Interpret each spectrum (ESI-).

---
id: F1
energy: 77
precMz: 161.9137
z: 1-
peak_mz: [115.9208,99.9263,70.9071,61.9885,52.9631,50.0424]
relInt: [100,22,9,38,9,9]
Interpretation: Unassigned. It comes off at 188 s.

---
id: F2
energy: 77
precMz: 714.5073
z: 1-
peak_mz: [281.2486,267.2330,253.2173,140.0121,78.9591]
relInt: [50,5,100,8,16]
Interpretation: [M-H]- of PE 16:1_18:1, C39H74NO8P (rule-based lipid annotation). It comes off at 188 s.
Assigned peaks: 78.9591: O3P-; 140.0121: C2H7NO4P-; 253.2173: C16H29O2-; 267.2330: C17H31O2-; 281.2486: C18H33O2-

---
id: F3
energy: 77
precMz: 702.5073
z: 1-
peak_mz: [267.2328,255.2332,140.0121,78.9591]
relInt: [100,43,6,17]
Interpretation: PE 16:0_17:1, C38H74NO8P, [M-H]-; phosphatidylethanolamine by its class-specific fragments. Double-bond positions are not determined. It comes off at 189 s.
Assigned peaks: 78.9591: O3P-; 140.0121: C2H7NO4P-; 255.2332: C16H31O2-; 267.2328: C17H31O2-

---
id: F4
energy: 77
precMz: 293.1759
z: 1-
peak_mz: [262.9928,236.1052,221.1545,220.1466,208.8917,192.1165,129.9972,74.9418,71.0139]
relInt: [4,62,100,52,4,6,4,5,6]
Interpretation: Unknown. It comes off at 190 s.

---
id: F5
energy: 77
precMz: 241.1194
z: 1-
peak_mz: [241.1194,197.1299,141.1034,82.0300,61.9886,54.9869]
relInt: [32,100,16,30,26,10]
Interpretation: Ion formula C11H17N2O4-; adduct and structure open. Likely class: Carboxylic acids and derivatives. It comes off at 190 s.
Assigned peaks: 82.0300: C4H4NO-; 141.1034: C7H13N2O-; 197.1299: C10H17N2O2-; 241.1194: C11H17N2O4- precursor

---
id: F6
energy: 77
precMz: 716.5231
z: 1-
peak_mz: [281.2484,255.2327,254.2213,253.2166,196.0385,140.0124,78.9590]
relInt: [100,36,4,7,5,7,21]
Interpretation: Fragments are those of a phosphatidylethanolamine. Mass fits PE 16:0_18:1, C39H76NO8P, as [M-H]-. It comes off at 190 s.
Assigned peaks: 78.9590: O3P-; 140.0124: C2H7NO4P-; 196.0385: C5H11NO5P-; 253.2166: C16H29O2-; 255.2327: C16H31O2-; 281.2484: C18H33O2-

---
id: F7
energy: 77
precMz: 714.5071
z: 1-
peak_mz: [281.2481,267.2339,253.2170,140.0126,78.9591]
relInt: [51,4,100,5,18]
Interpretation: Lipid: PE 16:1_18:1 (C39H74NO8P, [M-H]-). It comes off at 192 s.
Assigned peaks: 78.9591: O3P-; 140.0126: C2H7NO4P-; 253.2170: C16H29O2-; 267.2339: C17H31O2-; 281.2481: C18H33O2-

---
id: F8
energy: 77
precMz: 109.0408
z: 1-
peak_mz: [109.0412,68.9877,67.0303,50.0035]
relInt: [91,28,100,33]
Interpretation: C5H5N2O-; most likely C5H6N2O as [M-H]-. No structure assigned. It comes off at 192 s.
Assigned peaks: 50.0035: C3N-; 67.0303: C3H3N2-; 109.0412: C5H5N2O- precursor
Structure candidates for C5H6N2O [M-H]-, most likely first: 1-Acetylimidazole, CC(=O)n1ccnc1, p=0.34; N-[(Z)-2-cyanoethenyl]acetamide, CC(=O)NC=CC#N, p=0.04; 1-(1H-imidazol-5-yl)ethenol, C=C(O)c1cnc[nH]1, p=0.04; none of these, p=0.58

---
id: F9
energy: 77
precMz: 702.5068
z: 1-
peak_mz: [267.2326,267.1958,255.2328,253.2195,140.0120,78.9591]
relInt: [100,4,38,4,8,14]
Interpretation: Head-group and chain ions give phosphatidylethanolamine: PE 16:0_17:1, C38H74NO8P, [M-H]-. It comes off at 193 s.
Assigned peaks: 78.9591: O3P-; 140.0120: C2H7NO4P-; 255.2328: C16H31O2-; 267.1958: C16H27O3-; 267.2326: C17H31O2-

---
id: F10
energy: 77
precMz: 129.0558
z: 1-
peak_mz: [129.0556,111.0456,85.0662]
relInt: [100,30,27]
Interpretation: C6H9O3-; most likely C6H10O3 as [M-H]-. No structure assigned. It comes off at 193 s.
Assigned peaks: 85.0662: C5H9O-; 111.0456: C6H7O2-; 129.0556: C6H9O3- precursor
Structure candidates for C6H10O3 [M-H]-, most likely first: 6-Oxohexanoic acid, O=CCCCCC(=O)O, p=0.08; 4-keto-n-caproic acid, CCC(=O)CCC(=O)O, p=0.05; 2-methyl-4-oxopentanoic acid, CC(=O)CC(C)C(=O)O, p=0.03; none of these, p=0.84

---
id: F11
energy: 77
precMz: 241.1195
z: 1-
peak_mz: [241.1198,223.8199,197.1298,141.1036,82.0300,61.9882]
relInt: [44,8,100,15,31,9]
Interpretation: C11H17N2O4-; most likely C11H18N2O4 as [M-H]-. No structure assigned. Likely class: Carboxylic acids and derivatives. It comes off at 194 s.
Assigned peaks: 82.0300: C4H4NO-; 141.1036: C7H13N2O-; 197.1298: C10H17N2O2-; 241.1198: C11H17N2O4- precursor
Structure candidates for C11H18N2O4 [M-H]-, most likely first: Pyroglutamylleucine, CC(C)CC(NC(=O)C1CCC(=O)N1)C(=O)O, p=0.13; PyroglutamylIsoleucine, CCC(C)C(NC(=O)C1CCC(=O)N1)C(=O)O, p=0.10; none of these, p=0.77

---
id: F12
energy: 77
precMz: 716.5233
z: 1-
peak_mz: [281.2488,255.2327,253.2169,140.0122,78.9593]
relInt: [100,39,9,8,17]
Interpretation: Lipid: PE 16:0_18:1 (C39H76NO8P, [M-H]-). Chain lengths come from the fragments; sn-positions and double-bond positions are open. It comes off at 194 s.
Assigned peaks: 78.9593: O3P-; 140.0122: C2H7NO4P-; 253.2169: C16H29O2-; 255.2327: C16H31O2-; 281.2488: C18H33O2-

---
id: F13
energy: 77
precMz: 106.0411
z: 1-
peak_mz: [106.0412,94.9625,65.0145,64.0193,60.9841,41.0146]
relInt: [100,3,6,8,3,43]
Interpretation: C5H4N3-; most likely C5H5N3 as [M-H]-. No structure assigned. It comes off at 195 s.
Assigned peaks: 64.0193: C4H2N-; 65.0145: C3HN2-; 106.0412: C5H4N3- precursor
Structure candidates for C5H5N3 [M-H]-, most likely first: 5-ethynyl-1H-imidazol-2-amine, C#Cc1cnc(N)[nH]1, p=0.11; CC(CC#N)=NC#N (in silico), p=0.04; none of these, p=0.85

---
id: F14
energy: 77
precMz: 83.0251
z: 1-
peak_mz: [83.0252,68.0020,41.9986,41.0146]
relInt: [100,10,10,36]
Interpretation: C3H3N2O-; most likely C3H4N2O as [M-H]-. No structure assigned. It comes off at 195 s.
Assigned peaks: 41.9986: CNO-; 68.0020: C2N2O-•; 83.0252: C3H3N2O- precursor
Structure candidates for C3H4N2O [M-H]-, most likely first: N-cyanoacetamide, CC(=O)NC#N, p=0.30; none of these, p=0.70

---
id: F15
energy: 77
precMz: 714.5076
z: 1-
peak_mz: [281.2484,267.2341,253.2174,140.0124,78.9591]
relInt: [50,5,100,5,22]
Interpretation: phosphatidylethanolamine; PE 16:1_18:1; C39H74NO8P; [M-H]-. It comes off at 196 s.
Assigned peaks: 78.9591: O3P-; 140.0124: C2H7NO4P-; 253.2174: C16H29O2-; 281.2484: C18H33O2-

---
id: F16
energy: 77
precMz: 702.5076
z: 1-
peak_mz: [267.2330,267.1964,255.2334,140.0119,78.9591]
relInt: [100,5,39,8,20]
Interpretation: [M-H]- of PE 16:0_17:1, C38H74NO8P (rule-based lipid annotation). It comes off at 196 s.
Assigned peaks: 78.9591: O3P-; 140.0119: C2H7NO4P-; 255.2334: C16H31O2-; 267.1964: C16H27O3-; 267.2330: C17H31O2-

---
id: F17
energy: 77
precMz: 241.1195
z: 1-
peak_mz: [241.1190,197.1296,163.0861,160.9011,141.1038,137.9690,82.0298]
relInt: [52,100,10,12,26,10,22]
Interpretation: C11H17N2O4-; most likely C11H18N2O4 as [M-H]-. No structure assigned. Likely class: Carboxylic acids and derivatives. It comes off at 197 s.
Assigned peaks: 82.0298: C4H4NO-; 141.1038: C7H13N2O-; 197.1296: C10H17N2O2-; 241.1190: C11H17N2O4- precursor
Structure candidates for C11H18N2O4 [M-H]-, most likely first: Pyroglutamylleucine, CC(C)CC(NC(=O)C1CCC(=O)N1)C(=O)O, p=0.41; PyroglutamylIsoleucine, CCC(C)C(NC(=O)C1CCC(=O)N1)C(=O)O, p=0.28; 2-[(5-oxopyrrolidine-2-carbonyl)amino]hexanoic acid, CCCCC(NC(=O)C1CCC(=O)N1)C(=O)O, p=0.05; none of these, p=0.26

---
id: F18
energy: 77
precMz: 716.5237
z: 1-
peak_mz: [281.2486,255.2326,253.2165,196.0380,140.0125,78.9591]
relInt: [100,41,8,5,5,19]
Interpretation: PE 16:0_18:1, C39H76NO8P, [M-H]-; phosphatidylethanolamine by its class-specific fragments. It comes off at 197 s.
Assigned peaks: 78.9591: O3P-; 140.0125: C2H7NO4P-; 196.0380: C5H11NO5P-; 253.2165: C16H29O2-; 255.2326: C16H31O2-; 281.2486: C18H33O2-

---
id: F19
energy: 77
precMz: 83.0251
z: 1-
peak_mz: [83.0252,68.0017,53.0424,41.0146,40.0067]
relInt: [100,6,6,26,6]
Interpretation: C3H3N2O-; most likely C3H4N2O as [M-H]-. No structure assigned. It comes off at 199 s.
Assigned peaks: 68.0017: C2N2O-•; 83.0252: C3H3N2O- precursor
Structure candidates for C3H4N2O [M-H]-, most likely first: N-cyanoacetamide, CC(=O)NC#N, p=0.43; none of these, p=0.57

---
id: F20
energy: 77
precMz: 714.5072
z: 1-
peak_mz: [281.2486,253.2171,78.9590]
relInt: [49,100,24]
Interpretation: Level 3: PE 16:1_18:1 | C39H74NO8P | [M-H]-. It comes off at 199 s.
Assigned peaks: 78.9590: O3P-; 253.2171: C16H29O2-; 281.2486: C18H33O2-

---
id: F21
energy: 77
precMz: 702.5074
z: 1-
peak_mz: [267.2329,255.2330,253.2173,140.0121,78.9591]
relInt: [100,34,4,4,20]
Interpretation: Lipid: PE 16:0_17:1 (C38H74NO8P, [M-H]-). Chain lengths come from the fragments; sn-positions and double-bond positions are open. It comes off at 200 s.
Assigned peaks: 78.9591: O3P-; 140.0121: C2H7NO4P-; 253.2173: C16H29O2-; 255.2330: C16H31O2-; 267.2329: C17H31O2-

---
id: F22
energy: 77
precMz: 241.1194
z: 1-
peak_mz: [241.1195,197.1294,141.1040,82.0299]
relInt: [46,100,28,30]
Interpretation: C11H17N2O4-; most likely C11H18N2O4 as [M-H]-. No structure assigned. Likely class: Carboxylic acids and derivatives. It comes off at 201 s.
Assigned peaks: 82.0299: C4H4NO-; 141.1040: C7H13N2O-; 197.1294: C10H17N2O2-; 241.1195: C11H17N2O4- precursor
Structure candidates for C11H18N2O4 [M-H]-, most likely first: Pyroglutamylleucine, CC(C)CC(NC(=O)C1CCC(=O)N1)C(=O)O, p=0.41; PyroglutamylIsoleucine, CCC(C)C(NC(=O)C1CCC(=O)N1)C(=O)O, p=0.28; 2-[(5-oxopyrrolidine-2-carbonyl)amino]hexanoic acid, CCCCC(NC(=O)C1CCC(=O)N1)C(=O)O, p=0.05; none of these, p=0.26

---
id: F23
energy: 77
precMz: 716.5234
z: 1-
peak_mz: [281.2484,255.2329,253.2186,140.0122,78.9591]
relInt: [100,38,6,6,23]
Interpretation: Fragments are those of a phosphatidylethanolamine. Mass fits PE 16:0_18:1, C39H76NO8P, as [M-H]-. It comes off at 201 s.
Assigned peaks: 78.9591: O3P-; 140.0122: C2H7NO4P-; 255.2329: C16H31O2-; 281.2484: C18H33O2-

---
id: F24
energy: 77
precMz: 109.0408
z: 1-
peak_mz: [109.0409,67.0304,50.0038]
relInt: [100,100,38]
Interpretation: C5H5N2O-; most likely C5H6N2O as [M-H]-. No structure assigned. It comes off at 202 s.
Assigned peaks: 50.0038: C3N-; 67.0304: C3H3N2-; 109.0409: C5H5N2O- precursor
Structure candidates for C5H6N2O [M-H]-, most likely first: 1-Acetylimidazole, CC(=O)n1ccnc1, p=0.28; 1-(1H-pyrazol-5-yl)ethanone, CC(=O)c1ccn[nH]1, p=0.07; 1-(1H-imidazol-5-yl)ethanone, CC(=O)c1cnc[nH]1, p=0.07; 1-(1H-pyrazol-4-yl)ethanone, CC(=O)c1cn[nH]c1, p=0.06; N-[(Z)-2-cyanoethenyl]acetamide, CC(=O)NC=CC#N, p=0.03; none of these, p=0.49

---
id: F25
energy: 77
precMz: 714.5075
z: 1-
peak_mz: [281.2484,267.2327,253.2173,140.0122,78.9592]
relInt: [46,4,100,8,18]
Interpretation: Level 3: PE 16:1_18:1 | C39H74NO8P | [M-H]-. It comes off at 203 s.
Assigned peaks: 78.9592: O3P-; 140.0122: C2H7NO4P-; 253.2173: C16H29O2-; 267.2327: C17H31O2-; 281.2484: C18H33O2-

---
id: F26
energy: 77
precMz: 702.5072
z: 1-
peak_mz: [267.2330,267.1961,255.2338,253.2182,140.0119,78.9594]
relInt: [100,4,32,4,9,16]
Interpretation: Head-group and chain ions give phosphatidylethanolamine: PE 16:0_17:1, C38H74NO8P, [M-H]-. It comes off at 204 s.
Assigned peaks: 78.9594: O3P-; 140.0119: C2H7NO4P-; 253.2182: C16H29O2-; 255.2338: C16H31O2-; 267.1961: C16H27O3-; 267.2330: C17H31O2-

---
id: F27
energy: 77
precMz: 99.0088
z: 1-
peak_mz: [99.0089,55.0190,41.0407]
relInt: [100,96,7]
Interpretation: C4H3O3-; most likely C4H4O3 as [M-H]-. No structure assigned. It comes off at 205 s.
Assigned peaks: 55.0190: C3H3O-; 99.0089: C4H3O3- precursor
Structure candidates for C4H4O3 [M-H]-, most likely first: Succinic anhydride, O=C1CCC(=O)O1, p=0.16; O=C(O)C1=CC1O (in silico), p=0.03; O=C(O)C1C2OC21 (in silico), p=0.03; none of these, p=0.78

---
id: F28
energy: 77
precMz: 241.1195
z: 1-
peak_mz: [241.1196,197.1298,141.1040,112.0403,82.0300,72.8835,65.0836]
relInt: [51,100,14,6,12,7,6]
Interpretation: C11H17N2O4-; most likely C11H18N2O4 as [M-H]-. No structure assigned. Likely class: Carboxylic acids and derivatives. It comes off at 205 s.
Assigned peaks: 82.0300: C4H4NO-; 112.0403: C5H6NO2-; 141.1040: C7H13N2O-; 197.1298: C10H17N2O2-; 241.1196: C11H17N2O4- precursor
Structure candidates for C11H18N2O4 [M-H]-, most likely first: Pyroglutamylleucine, CC(C)CC(NC(=O)C1CCC(=O)N1)C(=O)O, p=0.41; PyroglutamylIsoleucine, CCC(C)C(NC(=O)C1CCC(=O)N1)C(=O)O, p=0.28; 2-[(5-oxopyrrolidine-2-carbonyl)amino]hexanoic acid, CCCCC(NC(=O)C1CCC(=O)N1)C(=O)O, p=0.05; none of these, p=0.26

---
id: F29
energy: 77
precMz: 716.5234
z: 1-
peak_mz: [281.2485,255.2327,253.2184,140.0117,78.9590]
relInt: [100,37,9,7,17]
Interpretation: Head-group and chain ions give phosphatidylethanolamine: PE 16:0_18:1, C39H76NO8P, [M-H]-. Chain lengths come from the fragments; sn-positions and double-bond positions are open. It comes off at 205 s.
Assigned peaks: 78.9590: O3P-; 140.0117: C2H7NO4P-; 255.2327: C16H31O2-; 281.2485: C18H33O2-

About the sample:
Instrument: Thermo Orbitrap Exploris 240
This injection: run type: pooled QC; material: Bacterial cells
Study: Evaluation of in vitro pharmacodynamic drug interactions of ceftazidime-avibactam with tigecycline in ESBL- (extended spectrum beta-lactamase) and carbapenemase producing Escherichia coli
